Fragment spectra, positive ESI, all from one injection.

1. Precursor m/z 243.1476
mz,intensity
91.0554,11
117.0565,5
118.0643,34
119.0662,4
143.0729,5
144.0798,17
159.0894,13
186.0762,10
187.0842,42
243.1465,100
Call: Likely formula C15H18N2O ([M+H]+, ion C15H19N2O+). Confidence 0.97. Retention 372 s.
Candidates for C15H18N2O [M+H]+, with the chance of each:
  5-benzylidene-3-butyl-2-methylimidazol-4-one, CCCCN1C(=O)C(=Cc2ccccc2)N=C1C (27%)
  not listed (73%)
Assigned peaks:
  91.0554 C7H7+
  118.0643 C8H8N+
  144.0798 C10H10N+
  159.0894 C10H11N2+
  187.0842 C11H11N2O+
  243.1465 C15H19N2O+ (precursor)

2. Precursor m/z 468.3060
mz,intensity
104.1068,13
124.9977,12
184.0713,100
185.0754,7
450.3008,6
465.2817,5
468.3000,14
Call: Fragments are those of a lysophosphatidylcholine. Mass fits LPC 14:0, C22H46NO7P, as [M+H]+. Retention 387 s.
Assigned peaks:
  104.1068 C5H14NO+
  124.9977 C2H6O4P+
  184.0713 C5H15NO4P+
  450.3008 C22H45NO6P+

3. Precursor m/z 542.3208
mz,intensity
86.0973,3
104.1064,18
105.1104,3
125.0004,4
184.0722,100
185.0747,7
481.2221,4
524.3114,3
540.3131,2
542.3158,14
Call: Fragments are those of a lysophosphatidylcholine. Mass fits LPC 20:5, C28H48NO7P, as [M+H]+. Retention 394 s.
Assigned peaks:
  104.1064 C5H14NO+
  125.0004 C2H6O4P+
  184.0722 C5H15NO4P+

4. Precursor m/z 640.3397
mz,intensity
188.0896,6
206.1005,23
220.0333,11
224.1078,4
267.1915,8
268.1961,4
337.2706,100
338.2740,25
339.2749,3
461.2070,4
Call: Likely formula C29H54NO12P ([M+H]+, ion C29H55NO12P+). Class: Glycerophospholipids. Confidence 0.96. Retention 395 s.
Candidates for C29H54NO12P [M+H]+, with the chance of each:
  CCCCCC=CCC=CCCCCCCCC(=O)OC(CO)COP(=O)(O)OCCNCC1(O)OCC(O)C(O)C1O (19%)
  CCCCCC=CCC=CCCCCCCCC(=O)OCC(O)COP(=O)(O)OCCNCC1(O)OCC(O)C(O)C1O (18%)
  not listed (63%)
Assigned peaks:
  188.0896 C8H14NO4+
  206.1005 C8H16NO5+
  267.1915 C16H27O3+
  337.2706 C21H37O3+
  461.2070 C18H38O11P+

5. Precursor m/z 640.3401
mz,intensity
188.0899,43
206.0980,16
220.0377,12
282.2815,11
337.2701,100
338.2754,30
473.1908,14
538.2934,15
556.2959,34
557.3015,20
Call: Likely formula C29H54NO12P ([M+H]+, ion C29H55NO12P+). Class: Glycerophospholipids. Confidence 0.95. Retention 400 s.
Candidates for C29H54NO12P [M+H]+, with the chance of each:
  CCCCCC=CCC=CCCCCCCCC(=O)OCC(O)COP(=O)(O)OCCNCC1(O)OCC(O)C(O)C1O (44%)
  CCCCCC=CCC=CCCCCCCCC(=O)OC(CO)COP(=O)(O)OCCNCC1(O)OCC(O)C(O)C1O (27%)
  Hexosyl LPE 18:2, CCCCCC=CCC=CCCCCCCCC(=O)OC(CO)COP(=O)(O)OCCNC1OC(CO)C(O)C(O)C1O (6%)
  not listed (23%)
Assigned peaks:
  188.0899 C8H14NO4+
  337.2701 C21H37O3+
  556.2959 C28H47NO8P+
  557.3015 C25H50O11P+

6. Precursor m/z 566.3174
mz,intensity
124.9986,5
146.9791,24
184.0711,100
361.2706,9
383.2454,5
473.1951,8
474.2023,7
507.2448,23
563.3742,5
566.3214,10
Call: Composition C28H50NNaO7P+; not identified further. Class: Glycerophospholipids. Confidence 1.00. Retention 407 s.
Assigned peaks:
  507.2448 C25H41NaO7P+
  566.3214 C28H50NNaO7P+ (precursor)

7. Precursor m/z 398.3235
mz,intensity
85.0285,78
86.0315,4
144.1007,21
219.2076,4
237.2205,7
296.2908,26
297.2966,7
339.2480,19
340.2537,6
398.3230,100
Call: acylcarnitine; CAR 16:1; C23H43NO4; [M+H]+. Double-bond position and branching are not determined. Retention 418 s.
Assigned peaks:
  85.0285 C4H5O2+
  144.1007 C7H14NO2+
  219.2076 C16H27+
  237.2205 C16H29O+
  296.2908 C19H38NO+
  339.2480 C20H35O4+
  398.3230 C23H44NO4+ (precursor)

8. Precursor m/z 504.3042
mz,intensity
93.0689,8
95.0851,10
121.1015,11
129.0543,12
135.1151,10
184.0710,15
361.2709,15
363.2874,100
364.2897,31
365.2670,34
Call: Composition C25H47NO7P+; not identified further. Confidence 1.00. Retention 418 s.
Assigned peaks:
  93.0689 C7H9+
  95.0851 C7H11+
  121.1015 C9H13+
  129.0543 C6H9O3+
  135.1151 C10H15+
  184.0710 C5H15NO4P+
  361.2709 C23H37O3+
  363.2874 C23H39O3+
  365.2670 C22H37O4+

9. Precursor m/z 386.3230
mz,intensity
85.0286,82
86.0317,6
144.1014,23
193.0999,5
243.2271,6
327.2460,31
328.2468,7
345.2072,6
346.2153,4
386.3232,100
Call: Composition C22H44NO4+; not identified further. Confidence 1.00. Retention 420 s.
Assigned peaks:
  85.0286 C4H5O2+
  144.1014 C7H14NO2+
  386.3232 C22H44NO4+ (precursor)

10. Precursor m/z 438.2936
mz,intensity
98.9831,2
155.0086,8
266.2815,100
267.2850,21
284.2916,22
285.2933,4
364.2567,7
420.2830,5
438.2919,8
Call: LPE O-16:1, C21H44NO6P, [M+H]+ (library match). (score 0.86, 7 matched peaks). Retention 430 s.
Assigned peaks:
  98.9831 H4O4P+
  155.0086 C3H8O5P+
  266.2815 C18H36N+
  438.2919 C21H45NO6P+ (precursor)

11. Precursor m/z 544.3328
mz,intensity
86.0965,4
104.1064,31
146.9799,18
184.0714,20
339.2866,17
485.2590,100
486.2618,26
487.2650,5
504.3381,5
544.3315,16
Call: Tentative: LPC 18:1 (C26H52NO7P, [M+Na]+). The chain is known only by its carbons and double bonds. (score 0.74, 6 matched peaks). Retention 432 s.
Assigned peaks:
  86.0965 C5H12N+
  104.1064 C5H14NO+
  146.9799 C2H5NaO4P+
  485.2590 C23H43NaO7P+
  544.3315 C26H52NNaO7P+ (precursor)

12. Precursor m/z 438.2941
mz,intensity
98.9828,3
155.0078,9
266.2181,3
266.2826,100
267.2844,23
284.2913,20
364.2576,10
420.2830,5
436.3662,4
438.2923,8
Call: Level 3: C21H44NO6P | [M+H]+ | LPE O-16:1 or isomer. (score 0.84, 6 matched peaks). Retention 433 s.
Assigned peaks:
  98.9828 H4O4P+
  155.0078 C3H8O5P+
  266.2826 C18H36N+
  284.2913 C18H38NO+
  364.2576 C18H39NO4P+
  420.2830 C21H43NO5P+
  438.2923 C21H45NO6P+ (precursor)

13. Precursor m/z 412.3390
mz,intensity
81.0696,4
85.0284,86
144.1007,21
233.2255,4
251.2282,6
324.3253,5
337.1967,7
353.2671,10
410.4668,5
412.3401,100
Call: acylcarnitine; CAR 17:1; C24H45NO4; [M+H]+. Retention 437 s.
Assigned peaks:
  81.0696 C6H9+
  85.0284 C4H5O2+
  144.1007 C7H14NO2+
  233.2255 C17H29+
  324.3253 C21H42NO+
  353.2671 C21H37O4+
  412.3401 C24H46NO4+ (precursor)

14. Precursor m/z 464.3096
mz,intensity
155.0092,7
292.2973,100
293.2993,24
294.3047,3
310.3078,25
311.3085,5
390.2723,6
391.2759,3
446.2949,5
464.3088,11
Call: Likely formula C23H46NO6P ([M+H]+, ion C23H47NO6P+). Confidence 0.99. Retention 440 s.
Candidates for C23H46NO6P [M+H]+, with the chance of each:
  CCCCCC=CCC=CCCCCCCCCNCCOP(=O)(O)OCC(O)CO (in silico) (14%)
  not listed (86%)
Assigned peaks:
  155.0092 C3H8O5P+
  292.2973 C20H38N+
  310.3078 C20H40NO+
  390.2723 C20H41NO4P+
  464.3088 C23H47NO6P+ (precursor)

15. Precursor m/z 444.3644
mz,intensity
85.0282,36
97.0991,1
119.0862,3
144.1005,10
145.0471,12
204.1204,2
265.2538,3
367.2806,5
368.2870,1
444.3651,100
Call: [M+H]+ of CAR 18:0;O, C25H49NO5 (rule-based lipid annotation). Retention 441 s.
Assigned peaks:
  85.0282 C4H5O2+
  119.0862 C9H11+
  144.1005 C7H14NO2+
  145.0471 C6H9O4+
  204.1204 C9H18NO4+
  265.2538 C18H33O+
  367.2806 C22H39O4+
  444.3651 C25H50NO5+ (precursor)

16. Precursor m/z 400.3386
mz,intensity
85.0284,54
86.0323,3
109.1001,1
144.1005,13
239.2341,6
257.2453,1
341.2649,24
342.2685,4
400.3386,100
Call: Composition C23H46NO4+; not identified further. Confidence 1.00. Retention 442 s.
Assigned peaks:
  85.0284 C4H5O2+
  144.1005 C7H14NO2+
  239.2341 C16H31O+
  341.2649 C20H37O4+
  400.3386 C23H46NO4+ (precursor)

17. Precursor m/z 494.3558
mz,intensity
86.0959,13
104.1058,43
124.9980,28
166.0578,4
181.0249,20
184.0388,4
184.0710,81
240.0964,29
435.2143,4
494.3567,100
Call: Likely formula C25H52NO6P ([M+H]+, ion C25H53NO6P+). Confidence 0.98. Retention 448 s.
Assigned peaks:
  86.0959 C5H12N+
  104.1058 C5H14NO+
  124.9980 C2H6O4P+
  181.0249 C5H10O5P+
  184.0710 C5H15NO4P+
  240.0964 C8H19NO5P+
  494.3567 C25H53NO6P+ (precursor)

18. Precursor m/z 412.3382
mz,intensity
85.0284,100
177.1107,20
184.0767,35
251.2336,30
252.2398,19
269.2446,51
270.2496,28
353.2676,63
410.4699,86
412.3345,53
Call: No annotation. Retention 451 s.

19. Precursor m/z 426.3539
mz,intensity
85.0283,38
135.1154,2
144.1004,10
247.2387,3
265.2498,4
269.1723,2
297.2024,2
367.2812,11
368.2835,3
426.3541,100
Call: CAR 18:1, C25H47NO4, [M+H]+; acylcarnitine by its class-specific fragments. Retention 452 s.
Assigned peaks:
  85.0283 C4H5O2+
  135.1154 C10H15+
  144.1004 C7H14NO2+
  247.2387 C18H31+
  265.2498 C18H33O+
  269.1723 C15H25O4+
  297.2024 C17H29O4+
  367.2812 C22H39O4+
  426.3541 C25H48NO4+ (precursor)

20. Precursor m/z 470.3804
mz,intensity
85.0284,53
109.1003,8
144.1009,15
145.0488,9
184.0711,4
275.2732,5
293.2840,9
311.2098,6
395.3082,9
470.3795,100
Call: Level 3: CAR 20:1;O | C27H51NO5 | [M+H]+. Retention 452 s.
Assigned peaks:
  85.0284 C4H5O2+
  109.1003 C8H13+
  144.1009 C7H14NO2+
  145.0488 C6H9O4+
  275.2732 C20H35+
  293.2840 C20H37O+
  470.3795 C27H52NO5+ (precursor)

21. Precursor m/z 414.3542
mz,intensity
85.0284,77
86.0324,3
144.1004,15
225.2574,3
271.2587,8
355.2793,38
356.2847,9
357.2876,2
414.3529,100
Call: Lipid: CAR 17:0 (C24H47NO4, [M+H]+). Retention 454 s.
Assigned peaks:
  85.0284 C4H5O2+
  144.1004 C7H14NO2+
  271.2587 C17H35O2+
  355.2793 C21H39O4+
  414.3529 C24H48NO4+ (precursor)

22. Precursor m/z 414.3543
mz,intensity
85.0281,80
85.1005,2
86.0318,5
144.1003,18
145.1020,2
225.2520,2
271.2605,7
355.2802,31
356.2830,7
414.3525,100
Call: Lipid: CAR 17:0 (C24H47NO4, [M+H]+). Retention 455 s.
Assigned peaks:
  85.0281 C4H5O2+
  144.1003 C7H14NO2+
  271.2605 C17H35O2+
  355.2802 C21H39O4+
  414.3525 C24H48NO4+ (precursor)

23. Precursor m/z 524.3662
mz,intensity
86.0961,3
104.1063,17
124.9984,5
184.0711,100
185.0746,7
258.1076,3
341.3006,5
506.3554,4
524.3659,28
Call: LPC 18:0, C26H54NO7P, [M+H]+; lysophosphatidylcholine by its class-specific fragments. Retention 458 s.
Assigned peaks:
  104.1063 C5H14NO+
  124.9984 C2H6O4P+
  184.0711 C5H15NO4P+
  341.3006 C21H41O3+
  506.3554 C26H53NO6P+
  524.3659 C26H55NO7P+ (precursor)

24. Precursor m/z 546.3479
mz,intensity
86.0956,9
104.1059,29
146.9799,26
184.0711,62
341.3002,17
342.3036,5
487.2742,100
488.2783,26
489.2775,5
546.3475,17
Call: [M+Na]+ of C26H54NO7P. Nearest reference: LPC 18:0; the fit is partial. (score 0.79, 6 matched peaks). Retention 461 s.
Assigned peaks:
  104.1059 C5H14NO+
  146.9799 C2H5NaO4P+
  341.3002 C21H41O3+
  487.2742 C23H45NaO7P+
  546.3475 C26H54NNaO7P+ (precursor)

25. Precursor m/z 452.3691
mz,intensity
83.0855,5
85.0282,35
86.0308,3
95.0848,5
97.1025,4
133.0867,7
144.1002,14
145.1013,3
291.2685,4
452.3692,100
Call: Composition C27H50NO4+; not identified further. Class: Fatty Acyls. Confidence 1.00. Retention 466 s.
Assigned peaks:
  83.0855 C6H11+
  85.0282 C4H5O2+
  95.0848 C7H11+
  97.1025 C7H13+
  144.1002 C7H14NO2+
  291.2685 C20H35O+
  452.3692 C27H50NO4+ (precursor)

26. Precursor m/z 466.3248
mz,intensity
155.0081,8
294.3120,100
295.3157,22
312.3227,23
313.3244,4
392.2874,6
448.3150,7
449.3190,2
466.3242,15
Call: Likely formula C23H48NO6P ([M+H]+, ion C23H49NO6P+). Class: Glycerophospholipids. Confidence 0.98. Retention 470 s.
Candidates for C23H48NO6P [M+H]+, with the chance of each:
  CCCCCCCCC=CCCCCCCCCNCCOP(=O)(O)OCC(O)CO (in silico) (9%)
  not listed (91%)
Assigned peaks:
  155.0081 C3H8O5P+
  294.3120 C20H40N+
  312.3227 C20H42NO+
  392.2874 C20H43NO4P+
  448.3150 C23H47NO5P+
  466.3242 C23H49NO6P+ (precursor)

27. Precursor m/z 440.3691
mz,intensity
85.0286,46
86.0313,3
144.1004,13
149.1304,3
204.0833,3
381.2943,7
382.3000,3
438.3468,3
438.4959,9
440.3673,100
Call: CAR 19:1, C26H49NO4, [M+H]+; acylcarnitine by its class-specific fragments. Retention 471 s.
Assigned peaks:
  85.0286 C4H5O2+
  144.1004 C7H14NO2+
  149.1304 C11H17+
  381.2943 C23H41O4+
  440.3673 C26H50NO4+ (precursor)

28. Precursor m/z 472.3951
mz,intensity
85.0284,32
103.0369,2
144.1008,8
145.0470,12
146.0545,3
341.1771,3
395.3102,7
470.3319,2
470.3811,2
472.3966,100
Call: Fragments are those of a acylcarnitine. Mass fits CAR 20:0;O, C27H53NO5, as [M+H]+. Retention 476 s.
Assigned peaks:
  85.0284 C4H5O2+
  103.0369 C4H7O3+
  144.1008 C7H14NO2+
  145.0470 C6H9O4+
  395.3102 C24H43O4+
  472.3966 C27H54NO5+ (precursor)

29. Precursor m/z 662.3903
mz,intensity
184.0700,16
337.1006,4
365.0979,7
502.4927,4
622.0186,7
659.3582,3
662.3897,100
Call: Unknown. Retention 477 s.

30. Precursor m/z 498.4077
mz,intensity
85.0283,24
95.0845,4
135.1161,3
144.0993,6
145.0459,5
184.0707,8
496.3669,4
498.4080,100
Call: No confident match or formula. Retention 483 s.

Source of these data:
Source given for the study: food metagenome
Instrument: maXis
Setting: solid material, frozen
Method: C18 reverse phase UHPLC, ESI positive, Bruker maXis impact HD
Extract: ethanol-water (19:1)
Material: Beef_shortribs_cooked_NS_as_to_fat_eaten
Study: GFOP - Food - Beverage - Data set 1
Repository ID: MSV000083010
